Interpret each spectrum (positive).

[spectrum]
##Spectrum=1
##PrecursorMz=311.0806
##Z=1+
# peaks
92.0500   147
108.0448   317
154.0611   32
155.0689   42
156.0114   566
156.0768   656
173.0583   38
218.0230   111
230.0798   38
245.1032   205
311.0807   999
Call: C12H14N4O4S, seen as [M+H]+. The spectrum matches Sulfadimethoxine, COc1cc(NS(=O)(=O)c2ccc(N)cc2)nc(OC)n1 (MSI level 2). Compound class: Benzenoids > Benzene and substituted derivatives. It comes off at 6.1 min.

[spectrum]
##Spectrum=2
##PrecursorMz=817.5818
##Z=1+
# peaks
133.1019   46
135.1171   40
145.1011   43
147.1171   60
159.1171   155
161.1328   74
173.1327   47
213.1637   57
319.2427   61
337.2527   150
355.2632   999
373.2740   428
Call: The ion is C48H81O10+. Class: Steroids and steroid derivatives. Estimated probability 1.00. It comes off at 6.7 min.
Chance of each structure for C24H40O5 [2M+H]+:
- Muricholic acid, CC(CCC(=O)O)C1CCC2C3C(O)C(O)C4CC(O)CCC4(C)C3CCC12C (0.30)
- not listed (0.70)

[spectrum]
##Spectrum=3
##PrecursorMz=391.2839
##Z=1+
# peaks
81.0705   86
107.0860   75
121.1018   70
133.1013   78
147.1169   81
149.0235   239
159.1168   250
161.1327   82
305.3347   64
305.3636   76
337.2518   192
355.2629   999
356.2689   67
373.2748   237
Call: The ion is C24H39O4+. Class: Steroids and steroid derivatives. Estimated probability 1.00. It comes off at 6.7 min.

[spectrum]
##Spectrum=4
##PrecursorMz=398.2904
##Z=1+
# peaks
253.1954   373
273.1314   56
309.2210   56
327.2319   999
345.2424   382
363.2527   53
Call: Ion C22H40NO5+, likely [M+NH4]+ of C22H36O5; structure open. Class: Steroids and steroid derivatives. Estimated probability 0.94. It comes off at 6.8 min.
Chance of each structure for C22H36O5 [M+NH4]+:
- Bisnorcholic acid, CC(C(=O)O)C1CCC2C3C(O)CC4CC(O)CCC4(C)C3CC(O)C12C (0.40)
- Dinoravicholic acid, CC(C(=O)O)C1C(O)CC2C3C(O)CC4CC(O)CCC4(C)C3CCC21C (0.08)
- Dinorhyocholic acid, CC(C(=O)O)C1CCC2C3C(O)C(O)C4CC(O)CCC4(C)C3CCC12C (0.05)
- not listed (0.47)

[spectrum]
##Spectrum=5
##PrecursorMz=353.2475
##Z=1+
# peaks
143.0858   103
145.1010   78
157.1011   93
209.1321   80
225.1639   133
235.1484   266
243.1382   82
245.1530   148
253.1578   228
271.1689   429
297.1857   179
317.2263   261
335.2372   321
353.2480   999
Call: The ion is C24H33O2+. Class: Steroids and steroid derivatives. Estimated probability 0.99. It comes off at 6.9 min.

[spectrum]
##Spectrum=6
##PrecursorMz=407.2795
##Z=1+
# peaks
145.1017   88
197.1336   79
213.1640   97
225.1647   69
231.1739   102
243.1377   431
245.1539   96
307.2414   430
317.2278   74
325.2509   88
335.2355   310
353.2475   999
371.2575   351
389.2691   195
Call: Putatively 3-alpha-7-beta-12-keto (C24H38O5, [M+H]+): CC(CCC(=O)O)C1CCC2C3C(O)CC4CC(O)CCC4(C)C3CC(=O)C12C. Class: Lipids and lipid-like molecules / Steroids and steroid derivatives. It comes off at 6.9 min.

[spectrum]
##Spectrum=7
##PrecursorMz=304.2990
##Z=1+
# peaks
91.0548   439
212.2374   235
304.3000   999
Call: The ion is C21H38N+. Class: Benzene and substituted derivatives. Estimated probability 1.00. It comes off at 7.2 min.

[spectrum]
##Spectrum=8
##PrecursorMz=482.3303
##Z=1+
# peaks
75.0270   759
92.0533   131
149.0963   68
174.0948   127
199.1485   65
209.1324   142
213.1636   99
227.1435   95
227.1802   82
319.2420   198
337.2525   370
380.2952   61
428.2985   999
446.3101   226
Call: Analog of Met-CA (CSCCC(NC(=O)CCC(C)C1CCC2C3C(O)CC4CC(O)CCC4(C)C3CC(O)C12C)C(=O)O); mass difference -58.0055, -C2H2O2. That gives C27H47NO4S ([M+H]+). The formula is firmer than the structure. It comes off at 7.3 min.

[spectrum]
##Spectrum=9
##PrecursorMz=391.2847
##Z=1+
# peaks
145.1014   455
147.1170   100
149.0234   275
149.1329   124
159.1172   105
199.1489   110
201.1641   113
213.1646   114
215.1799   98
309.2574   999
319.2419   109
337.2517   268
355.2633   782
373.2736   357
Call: [M+H]+, C24H38O4, CC(CCC(=O)O)C1CCC2C3CCC4CC(O)CCC4(C)C3CC(=O)C12C, 12-Ketolithocholic acid [level 2]. Compound class: Lipids and lipid-like molecules / Steroids and steroid derivatives. It comes off at 7.5 min.

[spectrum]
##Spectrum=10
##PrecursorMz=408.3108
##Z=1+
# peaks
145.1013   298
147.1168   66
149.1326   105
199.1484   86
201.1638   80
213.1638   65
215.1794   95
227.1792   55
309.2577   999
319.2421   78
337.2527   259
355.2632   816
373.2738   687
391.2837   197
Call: [M+NH4]+ of C24H38O4. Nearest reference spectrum 12-Ketolithocholic acid, CC(CCC(=O)O)C1CCC2C3CCC4CC(O)CCC4(C)C3CC(=O)C12C; the fit is partial, so an isomer is as likely. Belongs to Lipids and lipid-like molecules > Steroids and steroid derivatives. It comes off at 7.5 min.

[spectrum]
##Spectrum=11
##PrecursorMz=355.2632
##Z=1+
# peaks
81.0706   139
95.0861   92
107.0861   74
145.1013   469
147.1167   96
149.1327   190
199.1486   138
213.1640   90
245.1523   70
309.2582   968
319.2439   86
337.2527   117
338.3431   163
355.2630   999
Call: The ion is C24H35O2+. Class: Steroids and steroid derivatives. May be an in-source fragment. Estimated probability 1.00. It comes off at 7.5 min.

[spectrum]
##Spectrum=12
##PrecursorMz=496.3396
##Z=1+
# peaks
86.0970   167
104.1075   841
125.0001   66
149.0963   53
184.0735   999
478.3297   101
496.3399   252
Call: LPC 16:0, C24H50NO7P, [M+H]+; lysophosphatidylcholine by its class-specific fragments. The spectrum gives chain length, not branching or attachment site. It comes off at 7.8 min.

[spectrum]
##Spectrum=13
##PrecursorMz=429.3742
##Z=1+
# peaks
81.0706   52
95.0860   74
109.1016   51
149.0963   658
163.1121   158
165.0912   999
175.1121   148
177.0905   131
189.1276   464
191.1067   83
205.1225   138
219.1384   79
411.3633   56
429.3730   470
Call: The ion is C29H49O2+. Class: Prenol lipids. Estimated probability 0.99. It comes off at 7.8 min.
Chance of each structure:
- Cc1c(C)c2c(c(C)c1O)C=CC(C)(CCCC(C)CCCC(C)CCCC(C)C)O2 as [M+H]+ (0.12)
- Tocopherylquinone, CC1=C(C)C(=O)C(CCC(C)(O)CCCC(C)CCCC(C)CCCC(C)C)=C(C)C1=O as [M+H-H2O]+ (0.09)
- Cc1c(C)c2c(c(C)c1O)CCC(C)(CCCC(C)CCCC(C)CCCC(C)(C)O)O2 as [M+H-H2O]+ (0.04)
- 13-hydroxy-alpha-tocopherol, Cc1c(C)c2c(c(C)c1O)CCC(C)(CCCC(C)CCCC(C)CCCC(C)CO)O2 as [M+H-H2O]+ (0.03)
- not listed (0.72)

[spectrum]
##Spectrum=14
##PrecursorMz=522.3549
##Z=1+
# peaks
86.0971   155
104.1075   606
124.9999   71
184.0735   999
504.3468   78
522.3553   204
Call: Lipid: LPC 18:1 (C26H52NO7P, [M+H]+). It comes off at 7.8 min.

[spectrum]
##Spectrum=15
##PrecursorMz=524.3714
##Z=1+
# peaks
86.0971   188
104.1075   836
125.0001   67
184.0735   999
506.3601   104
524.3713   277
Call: Lipid: LPC 18:0 (C26H54NO7P, [M+H]+). It comes off at 8.1 min.

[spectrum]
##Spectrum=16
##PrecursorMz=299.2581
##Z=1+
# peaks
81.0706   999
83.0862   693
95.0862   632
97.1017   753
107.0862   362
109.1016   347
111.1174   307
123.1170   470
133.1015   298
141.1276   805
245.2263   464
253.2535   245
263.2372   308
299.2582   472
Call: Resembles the [M+H]+ spectrum of FA 18:2 (m/z 281.2475); the precursor differs by +H2O. That gives C18H35O3+. Suggests water added: a hydrated form, or a less dehydrated ion of the same compound. Treat the relationship as a lead only. It comes off at 8.1 min.

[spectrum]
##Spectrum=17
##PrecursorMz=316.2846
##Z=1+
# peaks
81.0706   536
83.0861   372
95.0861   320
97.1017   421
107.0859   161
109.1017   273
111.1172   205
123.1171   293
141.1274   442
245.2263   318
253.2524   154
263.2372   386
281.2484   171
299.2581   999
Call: The ion is C18H38NO3+. Class: Fatty Acyls. Estimated probability 1.00. It comes off at 8.1 min.

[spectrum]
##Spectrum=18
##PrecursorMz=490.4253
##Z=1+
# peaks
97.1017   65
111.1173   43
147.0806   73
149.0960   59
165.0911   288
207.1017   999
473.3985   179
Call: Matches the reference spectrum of alpha-TOCHOPHERYL ACETATE. Formula C31H52O3, ion [M+NH4]+, structure CC(=O)Oc1c(C)c(C)c2c(c1C)CCC(C)(CCCC(C)CCCC(C)CCCC(C)C)O2. The spectrum does not place double bonds or branches. Class: Lipids and lipid-like molecules > Prenol lipids. It comes off at 8.2 min.

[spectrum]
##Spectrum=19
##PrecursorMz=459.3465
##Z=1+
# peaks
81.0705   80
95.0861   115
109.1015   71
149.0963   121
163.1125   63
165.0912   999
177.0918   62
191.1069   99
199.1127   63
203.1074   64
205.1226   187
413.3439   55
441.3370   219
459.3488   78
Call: The ion is C29H47O4+. Class: Prenol lipids. Estimated probability 1.00. It comes off at 8.5 min.

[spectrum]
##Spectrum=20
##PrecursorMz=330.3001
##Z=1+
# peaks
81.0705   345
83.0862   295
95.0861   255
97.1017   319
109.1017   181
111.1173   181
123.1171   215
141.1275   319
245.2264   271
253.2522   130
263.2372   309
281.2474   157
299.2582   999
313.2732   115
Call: The ion is C19H40NO3+. Class: Fatty Acyls. Estimated probability 0.98. It comes off at 8.6 min.

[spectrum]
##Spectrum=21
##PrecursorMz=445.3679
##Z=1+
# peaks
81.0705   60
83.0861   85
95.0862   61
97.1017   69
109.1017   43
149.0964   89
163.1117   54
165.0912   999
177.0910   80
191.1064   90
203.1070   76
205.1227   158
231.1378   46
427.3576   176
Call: The ion is C29H49O3+. Class: Prenol lipids. Estimated probability 1.00. It comes off at 8.7 min.

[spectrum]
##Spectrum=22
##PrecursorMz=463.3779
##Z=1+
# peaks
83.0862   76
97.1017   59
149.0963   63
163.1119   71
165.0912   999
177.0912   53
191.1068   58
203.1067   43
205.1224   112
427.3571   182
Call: Ion C29H51O4+, likely [M+H]+ of C29H50O4; structure open. Class: Prenol lipids. Estimated probability 0.97. It comes off at 8.8 min.
Chance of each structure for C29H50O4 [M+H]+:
- Cc1c(C)c2c(c(C)c1O)CCC(C)(CCCC(C)CCCC(C)(O)CCCC(C)(C)O)O2 (0.24)
- Cc1c(C)c2c(c(C)c1O)CCC(C)(CCCC(C)CC(O)CC(C)CCCC(C)(C)O)O2 (0.09)
- not listed (0.67)

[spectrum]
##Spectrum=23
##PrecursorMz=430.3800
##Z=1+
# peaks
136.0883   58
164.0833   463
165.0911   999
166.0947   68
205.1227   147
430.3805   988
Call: Not annotated. It comes off at 8.8 min.

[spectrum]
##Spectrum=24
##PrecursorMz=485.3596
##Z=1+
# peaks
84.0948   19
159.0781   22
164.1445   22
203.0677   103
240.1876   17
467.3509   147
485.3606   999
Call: Tentative composition C29H50NaO4+. Estimated probability 0.50. It comes off at 9.3 min.

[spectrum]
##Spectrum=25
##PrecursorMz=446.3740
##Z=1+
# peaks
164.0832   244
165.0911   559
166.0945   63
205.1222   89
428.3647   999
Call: Formula C27H47N3O2 ([M+H]+), rings plus double bonds: 6. No structure assigned. It comes off at 9.3 min.

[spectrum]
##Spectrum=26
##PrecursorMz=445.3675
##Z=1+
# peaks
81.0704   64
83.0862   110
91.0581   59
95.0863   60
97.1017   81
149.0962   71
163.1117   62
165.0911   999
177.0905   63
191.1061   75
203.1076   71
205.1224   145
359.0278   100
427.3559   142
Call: The ion is C29H49O3+. Class: Prenol lipids. Estimated probability 1.00. It comes off at 9.3 min.

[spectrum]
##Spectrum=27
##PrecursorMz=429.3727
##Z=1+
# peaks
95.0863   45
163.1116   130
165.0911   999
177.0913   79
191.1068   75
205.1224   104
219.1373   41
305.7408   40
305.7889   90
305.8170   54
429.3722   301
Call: The ion is C29H49O2+. Class: Prenol lipids. Estimated probability 0.98. It comes off at 9.6 min.

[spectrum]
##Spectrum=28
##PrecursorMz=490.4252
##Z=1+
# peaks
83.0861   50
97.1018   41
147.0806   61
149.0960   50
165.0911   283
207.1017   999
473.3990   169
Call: Level 3: C31H52O3 | [M+NH4]+ | alpha-TOCHOPHERYL ACETATE or isomer | CC(=O)Oc1c(C)c(C)c2c(c1C)CCC(C)(CCCC(C)CCCC(C)CCCC(C)C)O2 Chain isomers are possible. Compound class: Lipids and lipid-like molecules > Prenol lipids. It comes off at 9.6 min.

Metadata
Organism: Mus musculus
Acquired on: Q Exactive
Run details: material: feces; extract: methanol-water (4:1); time: day 12; method: C18 reverse phase, positive ESI, Q Exactive; health: healthy; treatment: normal chow diet (control)
Data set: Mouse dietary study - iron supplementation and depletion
